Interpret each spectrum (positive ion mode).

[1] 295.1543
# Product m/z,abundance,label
107.0856,0.96,C8H11+ (C8H12O5 lost)
123.0805,1.00,
125.0962,0.86,C8H13O+ (C8H10O4 lost)
153.0912,0.47,C9H13O2+ (C7H10O3 lost)
175.1119,0.24,C12H15O+ (C4H8O4 lost)
203.1068,0.52,C13H15O2+ (C3H8O3 lost)
217.1227,0.24,C14H17O2+ (C2H6O3 lost)
221.1173,0.44,C13H17O3+ (C3H6O2 lost)
235.1328,0.22,C14H19O3+ (C2H4O2 lost)
295.1539,0.32,C16H23O5+ (precursor)
Result: Ion formula C16H23O5+; adduct and structure open. Confidence 1.00. RT 7.2 min.

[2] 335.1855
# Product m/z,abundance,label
107.0855,0.18,C8H11+
229.1228,0.18,C15H17O2+ (C4H10O3 lost)
257.1540,0.18,C17H21O2+ (C2H6O3 lost)
271.1693,0.29,C18H23O2+ (CH2O2 + H2O lost)
289.1440,0.18,C17H21O4+ (C2H6O lost)
289.1799,0.23,C18H25O3+ (CH2O2 lost)
299.1646,0.25,C19H23O3+ (2 H2O lost)
317.1386,0.21,
317.1753,0.45,C19H25O4+ (H2O lost)
335.1846,1.00,C19H27O5+ (precursor)
Result: Ion formula C19H27O5+; adduct and structure open. Confidence 1.00. RT 7.2 min.

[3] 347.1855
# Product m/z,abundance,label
135.0806,0.23,C9H11O+
157.1012,0.24,C12H13+ (C8H14O5 lost)
171.1166,0.22,C13H15+ (C7H12O5 lost)
283.1695,0.39,C19H23O2+ (CH2O2 + H2O lost)
287.1646,0.24,C18H23O3+ (C2H4O2 lost)
301.1801,0.35,C19H25O3+ (CH2O2 lost)
311.1644,0.35,C20H23O3+ (2 H2O lost)
329.1391,0.22,
329.1753,0.87,C20H25O4+ (H2O lost)
347.1856,1.00,C20H27O5+ (precursor)
Result: Ion formula C20H27O5+; adduct and structure open. Confidence 1.00. RT 7.3 min.

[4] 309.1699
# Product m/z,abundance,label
123.0805,0.75,
139.0755,0.54,C8H11O2+ (C9H14O3 lost)
217.1225,0.40,C14H17O2+ (C3H8O3 lost)
231.1021,0.41,C14H15O3+ (C3H10O2 lost)
231.1382,0.48,C15H19O2+ (C2H6O3 lost)
245.1541,0.43,C16H21O2+ (CH2O2 + H2O lost)
249.1107,0.40,
249.1496,0.41,C15H21O3+ (C2H4O2 lost)
291.1596,0.67,C17H23O4+ (H2O lost)
309.1690,1.00,C17H25O5+ (precursor)
Result: Ion formula C17H25O5+; adduct and structure open. Confidence 1.00. RT 7.4 min.

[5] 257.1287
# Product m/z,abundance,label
137.0963,0.08,C9H13O+ (C6H4N2O lost)
184.1122,0.09,C13H14N+ (C2H3NO2 lost)
200.0943,0.10,C12H12N2O+•
201.1393,0.08,C13H17N2+ (C2O2 lost)
212.1073,0.19,C14H14NO+ (CH3NO lost)
228.0892,0.39,C13H12N2O2+•
229.0984,0.33,C13H13N2O2+ (C2H4 lost)
229.1338,0.58,C14H17N2O+ (CO lost)
242.1053,0.55,C14H14N2O2+•
257.1293,1.00,C15H17N2O2+ (precursor)
Result: Ion formula C15H17N2O2+; adduct and structure open. Confidence 1.00. RT 7.3 min.

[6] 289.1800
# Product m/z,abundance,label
85.0650,0.13,C5H9O+
187.1121,0.16,C13H15O+ (C5H10O2 lost)
189.1276,0.15,C13H17O+ (C5H8O2 lost)
205.1226,0.14,C13H17O2+ (C5H8O lost)
213.1277,0.22,C15H17O+ (C3H8O2 lost)
219.1383,0.13,C14H19O2+ (C4H6O lost)
229.1574,0.20,
231.1383,0.73,C15H19O2+ (C3H6O lost)
271.1695,0.38,C18H23O2+ (H2O lost)
289.1798,1.00,C18H25O3+ (precursor)
Result: Ion formula C18H25O3+; adduct and structure open. Confidence 1.00. Co-elutes with scan 2, which gives this ion as a fragment: possibly formed in the source. RT 7.2 min.

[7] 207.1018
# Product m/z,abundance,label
119.0857,0.39,C9H11+ (C3H4O3 lost)
121.1013,0.29,
139.1118,0.43,
147.0806,0.64,C10H11O+ (C2H4O2 lost)
147.1169,0.36,
161.0963,0.32,C11H13O+ (CH2O2 lost)
165.0912,0.84,C10H13O2+ (C2H2O lost)
189.0912,0.60,C12H13O2+ (H2O lost)
189.1275,0.62,
207.1020,1.00,C12H15O3+ (precursor)
Result: Ion formula C12H15O3+; adduct and structure open. Confidence 1.00. RT 7.2 min.

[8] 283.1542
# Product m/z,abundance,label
95.0493,0.43,C6H7O+ (C9H16O4 lost)
97.0649,0.44,C6H9O+ (C9H14O4 lost)
113.0598,0.51,C6H9O2+ (C9H14O3 lost)
121.1013,0.63,
123.0805,0.57,
167.0705,1.00,C9H11O3+ (C6H12O2 lost)
191.1068,0.38,C12H15O2+ (C3H8O3 lost)
205.1227,0.57,C13H17O2+ (C2H6O3 lost)
223.1320,0.45,
265.1429,0.36,C15H21O4+ (H2O lost)
Result: Ion formula C15H23O5+; adduct and structure open. Confidence 1.00. RT 7.3 min.

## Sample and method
Source given for the study: environmental samples
Instrument: Q Exactive
Preparation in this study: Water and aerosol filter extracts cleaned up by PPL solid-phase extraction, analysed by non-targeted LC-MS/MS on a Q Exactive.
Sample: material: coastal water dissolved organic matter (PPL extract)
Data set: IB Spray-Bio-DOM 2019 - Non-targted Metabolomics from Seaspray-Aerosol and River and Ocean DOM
